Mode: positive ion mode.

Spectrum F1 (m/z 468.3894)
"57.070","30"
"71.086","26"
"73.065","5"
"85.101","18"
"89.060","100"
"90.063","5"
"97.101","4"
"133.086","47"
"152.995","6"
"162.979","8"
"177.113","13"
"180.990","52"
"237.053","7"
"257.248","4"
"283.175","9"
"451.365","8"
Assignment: Likely formula C24H50O7 ([M+NH4]+, ion C24H54NO7+). Estimated probability 0.92. Elutes at 4.6 min.
Structure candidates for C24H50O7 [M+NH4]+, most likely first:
44% Hexaethylene glycol monododecyl ether, CCCCCCCCCCCCOCCOCCOCCOCCOCCOCCO
56% none of these
Assigned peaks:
451.365: C24H51O7+
283.175: C12H27O7+
257.248: C16H33O2+
97.101: C7H13+
85.101: C6H13+
73.065: C4H9O+
71.086: C5H11+
57.070: C4H9+

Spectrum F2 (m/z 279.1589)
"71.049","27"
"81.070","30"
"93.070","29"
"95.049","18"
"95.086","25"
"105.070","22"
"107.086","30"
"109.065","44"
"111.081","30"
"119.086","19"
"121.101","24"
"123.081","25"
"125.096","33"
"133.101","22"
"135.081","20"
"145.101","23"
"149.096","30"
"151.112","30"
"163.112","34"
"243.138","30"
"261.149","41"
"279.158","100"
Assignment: Composition C16H23O4+; not identified further. Estimated probability 0.99. Elutes at 2.5 min.
Assigned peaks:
279.158: C16H23O4+ precursor
261.149: C16H21O3+
243.138: C16H19O2+
163.112: C11H15O+
151.112: C10H15O+
145.101: C11H13+
119.086: C9H11+
111.081: C7H11O+
109.065: C7H9O+
107.086: C8H11+
105.070: C8H9+
95.086: C7H11+
95.049: C6H7O+
93.070: C7H9+
81.070: C6H9+
71.049: C4H7O+

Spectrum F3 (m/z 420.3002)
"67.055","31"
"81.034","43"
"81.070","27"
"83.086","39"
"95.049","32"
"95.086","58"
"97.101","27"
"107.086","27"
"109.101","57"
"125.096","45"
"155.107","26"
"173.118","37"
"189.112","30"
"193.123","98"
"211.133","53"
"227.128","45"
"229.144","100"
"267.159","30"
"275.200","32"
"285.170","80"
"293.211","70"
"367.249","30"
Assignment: Likely formula C21H38O7 ([M+NH4]+, ion C21H42NO7+). Estimated probability 0.99. Elutes at 3.0 min.
Assigned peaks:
367.249: C21H35O5+
293.211: C18H29O3+
275.200: C18H27O2+
229.144: C12H21O4+
227.128: C12H19O4+
211.133: C12H19O3+
193.123: C12H17O2+
189.112: C9H17O4+
173.118: C9H17O3+
155.107: C9H15O2+
109.101: C8H13+
107.086: C8H11+
97.101: C7H13+
95.086: C7H11+
95.049: C6H7O+
83.086: C6H11+
81.070: C6H9+
81.034: C5H5O+
67.055: C5H7+

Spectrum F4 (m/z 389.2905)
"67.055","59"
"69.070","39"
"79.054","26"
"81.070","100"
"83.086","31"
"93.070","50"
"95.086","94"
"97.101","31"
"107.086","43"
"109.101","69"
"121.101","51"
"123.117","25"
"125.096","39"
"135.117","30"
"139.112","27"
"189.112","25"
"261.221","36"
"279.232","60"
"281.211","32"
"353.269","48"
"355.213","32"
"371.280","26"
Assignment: Likely formula C21H40O6 ([M+H]+, ion C21H41O6+). Class: Fatty Acyls. Estimated probability 0.96. Elutes at 3.5 min.
Assigned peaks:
371.280: C21H39O5+
353.269: C21H37O4+
279.232: C18H31O2+
261.221: C18H29O+
189.112: C9H17O4+
139.112: C9H15O+
135.117: C10H15+
123.117: C9H15+
109.101: C8H13+
107.086: C8H11+
97.101: C7H13+
95.086: C7H11+
93.070: C7H9+
83.086: C6H11+
81.070: C6H9+
79.054: C6H7+
69.070: C5H9+
67.055: C5H7+

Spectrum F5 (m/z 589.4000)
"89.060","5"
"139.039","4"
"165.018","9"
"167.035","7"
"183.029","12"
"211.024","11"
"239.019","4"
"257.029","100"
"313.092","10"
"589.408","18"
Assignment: Unassigned. Elutes at 5.4 min.

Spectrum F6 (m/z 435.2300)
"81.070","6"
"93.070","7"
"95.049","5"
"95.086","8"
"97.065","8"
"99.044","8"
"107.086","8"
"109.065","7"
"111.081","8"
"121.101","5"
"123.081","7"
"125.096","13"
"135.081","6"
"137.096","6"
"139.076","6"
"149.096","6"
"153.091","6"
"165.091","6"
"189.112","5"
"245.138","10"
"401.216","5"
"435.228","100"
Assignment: Composition C26H36KO3+; not identified further. This ion alone may not settle the call. Estimated probability 0.91. Elutes at 2.7 min.
Assigned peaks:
435.228: C26H36KO3+ precursor
165.091: C10H13O2+
153.091: C9H13O2+
139.076: C8H11O2+
137.096: C9H13O+
111.081: C7H11O+
109.065: C7H9O+
107.086: C8H11+
99.044: C5H7O2+
97.065: C6H9O+
95.086: C7H11+
95.049: C6H7O+
93.070: C7H9+
81.070: C6H9+

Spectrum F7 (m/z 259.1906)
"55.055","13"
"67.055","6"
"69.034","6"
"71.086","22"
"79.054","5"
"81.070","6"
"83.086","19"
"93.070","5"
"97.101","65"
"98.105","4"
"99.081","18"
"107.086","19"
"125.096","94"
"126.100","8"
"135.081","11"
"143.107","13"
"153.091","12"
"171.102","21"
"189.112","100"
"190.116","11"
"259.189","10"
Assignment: Likely formula C14H26O4 ([M+H]+, ion C14H27O4+). Estimated probability 0.96. Elutes at 3.8 min.
Structure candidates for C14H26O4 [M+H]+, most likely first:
34% 9-(3-methylbutoxy)-9-oxononanoic acid, CC(C)CCOC(=O)CCCCCCCC(=O)O
14% 9-oxo-9-pentoxynonanoic acid, CCCCCOC(=O)CCCCCCCC(=O)O
4% 8-hexanoyloxyoctanoic acid, CCCCCC(=O)OCCCCCCCC(=O)O (in silico)
48% none of these
Assigned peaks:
259.189: C14H27O4+ precursor
189.112: C9H17O4+
171.102: C9H15O3+
143.107: C8H15O2+
107.086: C8H11+
99.081: C6H11O+
97.101: C7H13+
93.070: C7H9+
83.086: C6H11+
81.070: C6H9+
79.054: C6H7+
71.086: C5H11+
69.034: C4H5O+
67.055: C5H7+
55.055: C4H7+

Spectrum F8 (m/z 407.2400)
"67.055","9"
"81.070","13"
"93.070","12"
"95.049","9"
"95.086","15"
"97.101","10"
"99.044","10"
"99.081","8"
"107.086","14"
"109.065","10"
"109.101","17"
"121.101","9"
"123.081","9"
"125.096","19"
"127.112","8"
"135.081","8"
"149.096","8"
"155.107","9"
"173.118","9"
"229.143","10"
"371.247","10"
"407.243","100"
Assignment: Best ion formula, uncertain: C21H36NaO6+. This ion alone may not settle the call. Estimated probability 0.60. Elutes at 3.2 min.
Assigned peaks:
407.243: C21H36NaO6+ precursor
173.118: C9H17O3+
155.107: C9H15O2+
127.112: C8H15O+
109.101: C8H13+
109.065: C7H9O+
107.086: C8H11+
99.081: C6H11O+
99.044: C5H7O2+
97.101: C7H13+
95.086: C7H11+
95.049: C6H7O+
93.070: C7H9+
81.070: C6H9+
67.055: C5H7+

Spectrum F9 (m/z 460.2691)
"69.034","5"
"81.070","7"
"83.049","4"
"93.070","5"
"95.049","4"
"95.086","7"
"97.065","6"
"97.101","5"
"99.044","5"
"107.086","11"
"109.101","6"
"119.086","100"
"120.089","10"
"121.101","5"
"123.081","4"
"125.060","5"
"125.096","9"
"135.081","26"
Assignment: Level 4: C25H35N5O2 | [M+Na]+. Elutes at 3.6 min.
Assigned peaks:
125.060: C7H9O2+
119.086: C9H11+
109.101: C8H13+
107.086: C8H11+
99.044: C5H7O2+
97.101: C7H13+
97.065: C6H9O+
95.086: C7H11+
95.049: C6H7O+
93.070: C7H9+
83.049: C5H7O+
81.070: C6H9+
69.034: C4H5O+

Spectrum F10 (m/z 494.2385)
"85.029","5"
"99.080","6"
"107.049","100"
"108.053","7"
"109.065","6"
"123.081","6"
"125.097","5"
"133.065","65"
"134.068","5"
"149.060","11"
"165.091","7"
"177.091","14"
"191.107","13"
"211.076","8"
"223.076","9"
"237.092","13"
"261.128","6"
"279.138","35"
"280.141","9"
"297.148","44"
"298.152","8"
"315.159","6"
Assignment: Likely formula C25H32O9 ([M+NH4]+, ion C25H36NO9+). Estimated probability 0.97. Elutes at 2.3 min.
Structure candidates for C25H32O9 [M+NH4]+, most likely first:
30% O=C(CCc1ccc(O)cc1)CC(CCc1ccc(O)cc1)OC1OC(CO)C(O)C(O)C1O
70% none of these
Assigned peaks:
315.159: C19H23O4+
297.148: C19H21O3+
261.128: C19H17O+
237.092: C16H13O2+
223.076: C15H11O2+
211.076: C14H11O2+
191.107: C12H15O2+
177.091: C11H13O2+
165.091: C10H13O2+
149.060: C9H9O2+
133.065: C9H9O+
109.065: C7H9O+
107.049: C7H7O+
99.080: C6H11O+
85.029: C4H5O2+

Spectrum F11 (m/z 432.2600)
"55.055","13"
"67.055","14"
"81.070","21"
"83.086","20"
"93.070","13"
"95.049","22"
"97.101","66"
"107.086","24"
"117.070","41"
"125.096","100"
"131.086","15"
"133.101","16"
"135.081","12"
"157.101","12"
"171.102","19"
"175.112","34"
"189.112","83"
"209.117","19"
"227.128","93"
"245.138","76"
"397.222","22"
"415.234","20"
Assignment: Likely formula C21H34O8 ([M+NH4]+, ion C21H38NO8+). Estimated probability 0.92. Elutes at 3.0 min.
Assigned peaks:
415.234: C21H35O8+
397.222: C21H33O7+
245.138: C12H21O5+
227.128: C12H19O4+
209.117: C12H17O3+
189.112: C9H17O4+
175.112: C12H15O+
171.102: C9H15O3+
157.101: C12H13+
131.086: C10H11+
117.070: C9H9+
107.086: C8H11+
97.101: C7H13+
95.049: C6H7O+
93.070: C7H9+
83.086: C6H11+
81.070: C6H9+
67.055: C5H7+
55.055: C4H7+

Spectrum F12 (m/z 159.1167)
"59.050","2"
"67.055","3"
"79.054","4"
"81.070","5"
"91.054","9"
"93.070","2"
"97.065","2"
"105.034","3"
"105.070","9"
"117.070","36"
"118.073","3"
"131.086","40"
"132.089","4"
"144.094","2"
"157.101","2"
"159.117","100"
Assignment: Composition C12H15+; not identified further. Estimated probability 1.00. Elutes at 2.9 min.
Assigned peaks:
159.117: C12H15+ precursor
131.086: C10H11+
117.070: C9H9+
105.070: C8H9+
93.070: C7H9+
91.054: C7H7+
81.070: C6H9+
79.054: C6H7+
67.055: C5H7+

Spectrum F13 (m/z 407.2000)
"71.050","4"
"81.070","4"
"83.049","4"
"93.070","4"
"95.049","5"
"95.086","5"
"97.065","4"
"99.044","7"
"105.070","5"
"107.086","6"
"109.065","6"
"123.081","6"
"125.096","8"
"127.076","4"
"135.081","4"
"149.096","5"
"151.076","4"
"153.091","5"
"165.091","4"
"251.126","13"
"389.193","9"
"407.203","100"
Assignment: Likely formula C20H32O7 ([M+Na]+, ion C20H32NaO7+). Estimated probability 0.93. Elutes at 2.5 min.
Assigned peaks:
407.203: C20H32NaO7+ precursor
389.193: C20H30NaO6+
251.126: C12H20NaO4+
165.091: C10H13O2+
153.091: C9H13O2+
151.076: C9H11O2+
127.076: C7H11O2+
109.065: C7H9O+
107.086: C8H11+
105.070: C8H9+
99.044: C5H7O2+
97.065: C6H9O+
95.086: C7H11+
95.049: C6H7O+
93.070: C7H9+
83.049: C5H7O+
81.070: C6H9+
71.050: C4H7O+

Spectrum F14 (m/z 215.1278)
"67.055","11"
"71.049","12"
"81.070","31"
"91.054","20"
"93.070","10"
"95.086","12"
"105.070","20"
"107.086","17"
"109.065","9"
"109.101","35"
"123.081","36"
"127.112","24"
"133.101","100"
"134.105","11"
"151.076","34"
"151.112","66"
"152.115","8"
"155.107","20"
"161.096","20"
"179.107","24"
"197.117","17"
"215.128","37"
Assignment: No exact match. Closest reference: Dodecanedioic acid, O=C(O)CCCCCCCCCCC(=O)O ([M+H]+ 231.1591), shifted by -16.0313 (-CH4). Ion C11H19O4+, neutral C11H18O4. Treat the relationship as a lead only. Elutes at 2.2 min.
Assigned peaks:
215.128: C11H19O4+ precursor
197.117: C11H17O3+
179.107: C11H15O2+
161.096: C11H13O+
151.112: C10H15O+
109.101: C8H13+
109.065: C7H9O+
107.086: C8H11+
105.070: C8H9+
95.086: C7H11+
93.070: C7H9+
91.054: C7H7+
81.070: C6H9+
71.049: C4H7O+
67.055: C5H7+

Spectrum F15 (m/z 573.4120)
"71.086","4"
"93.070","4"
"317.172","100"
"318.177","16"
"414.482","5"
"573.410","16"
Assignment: Likely formula C33H58O6 ([M+Na]+, ion C33H58NaO6+). Estimated probability 0.95. Elutes at 5.7 min.
Assigned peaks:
573.410: C33H58NaO6+ precursor
317.172: C17H26NaO4+
93.070: C7H9+
71.086: C5H11+

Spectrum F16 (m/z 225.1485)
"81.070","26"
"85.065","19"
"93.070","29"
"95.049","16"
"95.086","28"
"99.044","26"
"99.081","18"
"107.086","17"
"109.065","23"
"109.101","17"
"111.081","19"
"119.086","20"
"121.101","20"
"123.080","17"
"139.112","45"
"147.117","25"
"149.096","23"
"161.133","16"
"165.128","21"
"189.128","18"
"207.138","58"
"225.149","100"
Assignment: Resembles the [M+H-H2O]+ spectrum of 2-(6-hydroxy-6-methyloctyl)-2H-furan-5-one (CCC(C)(O)CCCCCC1C=CC(=O)O1, m/z 209.1536); the precursor differs by +O. That gives C13H21O3+. The scaffold is a hypothesis. Elutes at 3.2 min.
Assigned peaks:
225.149: C13H21O3+ precursor
207.138: C13H19O2+
189.128: C13H17O+
165.128: C11H17O+
147.117: C11H15+
139.112: C9H15O+
119.086: C9H11+
111.081: C7H11O+
109.101: C8H13+
109.065: C7H9O+
107.086: C8H11+
99.081: C6H11O+
99.044: C5H7O2+
95.086: C7H11+
95.049: C6H7O+
93.070: C7H9+
85.065: C5H9O+
81.070: C6H9+

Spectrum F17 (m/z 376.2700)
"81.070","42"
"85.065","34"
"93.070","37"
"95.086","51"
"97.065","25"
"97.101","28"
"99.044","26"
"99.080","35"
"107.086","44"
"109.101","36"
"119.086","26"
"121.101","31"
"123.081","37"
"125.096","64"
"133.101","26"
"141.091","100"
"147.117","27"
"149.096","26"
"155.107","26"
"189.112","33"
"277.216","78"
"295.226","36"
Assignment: Composition C19H38NO6+; not identified further. This ion alone may not settle the call. Estimated probability 0.97. Elutes at 3.2 min.
Assigned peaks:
295.226: C18H31O3+
277.216: C18H29O2+
189.112: C9H17O4+
155.107: C9H15O2+
147.117: C11H15+
141.091: C8H13O2+
119.086: C9H11+
109.101: C8H13+
107.086: C8H11+
99.080: C6H11O+
99.044: C5H7O2+
97.101: C7H13+
97.065: C6H9O+
95.086: C7H11+
93.070: C7H9+
85.065: C5H9O+
81.070: C6H9+

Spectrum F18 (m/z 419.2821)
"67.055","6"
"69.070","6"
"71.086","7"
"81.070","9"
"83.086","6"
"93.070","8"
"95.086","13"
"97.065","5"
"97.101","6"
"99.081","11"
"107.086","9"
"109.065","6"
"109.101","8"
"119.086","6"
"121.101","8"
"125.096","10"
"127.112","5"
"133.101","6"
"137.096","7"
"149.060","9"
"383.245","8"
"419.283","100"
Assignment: Composition C25H39O5+; not identified further. Estimated probability 0.96. Elutes at 3.9 min.
Assigned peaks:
419.283: C25H39O5+ precursor
149.060: C9H9O2+
137.096: C9H13O+
127.112: C8H15O+
119.086: C9H11+
109.101: C8H13+
109.065: C7H9O+
107.086: C8H11+
99.081: C6H11O+
97.101: C7H13+
97.065: C6H9O+
95.086: C7H11+
93.070: C7H9+
83.086: C6H11+
81.070: C6H9+
71.086: C5H11+
69.070: C5H9+
67.055: C5H7+

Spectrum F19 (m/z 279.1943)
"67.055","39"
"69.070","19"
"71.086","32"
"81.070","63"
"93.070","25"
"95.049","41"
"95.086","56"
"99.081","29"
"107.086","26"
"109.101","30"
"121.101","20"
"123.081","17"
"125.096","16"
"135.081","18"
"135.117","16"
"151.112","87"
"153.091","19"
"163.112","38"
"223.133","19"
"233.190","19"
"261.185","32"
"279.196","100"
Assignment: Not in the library, but it fragments like FA 18:3;O offset by -16.0313 = -CH4. That gives C17H26O3 ([M+H]+). The formula is firmer than the structure. Elutes at 3.3 min.
Assigned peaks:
279.196: C17H27O3+ precursor
261.185: C17H25O2+
233.190: C16H25O+
163.112: C11H15O+
151.112: C10H15O+
135.117: C10H15+
109.101: C8H13+
107.086: C8H11+
99.081: C6H11O+
95.086: C7H11+
95.049: C6H7O+
93.070: C7H9+
81.070: C6H9+
71.086: C5H11+
69.070: C5H9+
67.055: C5H7+

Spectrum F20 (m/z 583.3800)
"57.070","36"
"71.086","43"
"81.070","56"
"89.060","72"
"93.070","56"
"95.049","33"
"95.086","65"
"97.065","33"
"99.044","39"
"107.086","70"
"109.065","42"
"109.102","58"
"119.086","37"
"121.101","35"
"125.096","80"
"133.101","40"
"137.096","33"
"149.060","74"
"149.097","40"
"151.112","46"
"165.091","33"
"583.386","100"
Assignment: Likely formula C30H56O9 ([M+Na]+, ion C30H56NaO9+). This ion alone may not settle the call. Estimated probability 0.91. Elutes at 4.1 min.
Assigned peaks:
583.386: C30H56NaO9+ precursor
165.091: C10H13O2+
151.112: C10H15O+
149.060: C9H9O2+
137.096: C9H13O+
119.086: C9H11+
109.102: C8H13+
109.065: C7H9O+
107.086: C8H11+
99.044: C5H7O2+
97.065: C6H9O+
95.086: C7H11+
95.049: C6H7O+
93.070: C7H9+
89.060: C4H9O2+
81.070: C6H9+
71.086: C5H11+
57.070: C4H9+

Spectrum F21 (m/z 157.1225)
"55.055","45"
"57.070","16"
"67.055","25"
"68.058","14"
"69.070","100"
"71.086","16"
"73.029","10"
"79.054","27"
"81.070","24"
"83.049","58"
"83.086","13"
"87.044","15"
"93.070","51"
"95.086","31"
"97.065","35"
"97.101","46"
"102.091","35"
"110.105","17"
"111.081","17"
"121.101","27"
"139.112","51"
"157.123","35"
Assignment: Likely formula C9H16O2 ([M+H]+, ion C9H17O2+). Estimated probability 0.96. Elutes at 3.1 min.
Assigned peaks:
157.123: C9H17O2+ precursor
139.112: C9H15O+
111.081: C7H11O+
97.101: C7H13+
97.065: C6H9O+
95.086: C7H11+
93.070: C7H9+
87.044: C4H7O2+
83.086: C6H11+
83.049: C5H7O+
81.070: C6H9+
79.054: C6H7+
73.029: C3H5O2+
71.086: C5H11+
69.070: C5H9+
67.055: C5H7+
57.070: C4H9+
55.055: C4H7+

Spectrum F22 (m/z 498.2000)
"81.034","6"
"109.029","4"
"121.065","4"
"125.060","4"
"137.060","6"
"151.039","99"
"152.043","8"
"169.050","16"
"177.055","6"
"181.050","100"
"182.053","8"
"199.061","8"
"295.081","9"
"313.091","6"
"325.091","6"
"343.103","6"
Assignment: Likely formula C23H28O11 ([M+NH4]+, ion C23H32NO11+). Class: Tannins. Estimated probability 0.99. Elutes at 2.1 min.
Assigned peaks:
343.103: C15H19O9+
325.091: C15H17O8+
313.091: C14H17O8+
295.081: C14H15O7+
199.061: C9H11O5+
181.050: C9H9O4+
177.055: C10H9O3+
169.050: C8H9O4+
151.039: C8H7O3+
137.060: C8H9O2+
125.060: C7H9O2+
121.065: C8H9O+
109.029: C6H5O2+
81.034: C5H5O+

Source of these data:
Species: Homo sapiens
MS platform: Q Exactive
Extract: ethanol-water (9:1)
Time: day 7
Material: arm skin swab
Method: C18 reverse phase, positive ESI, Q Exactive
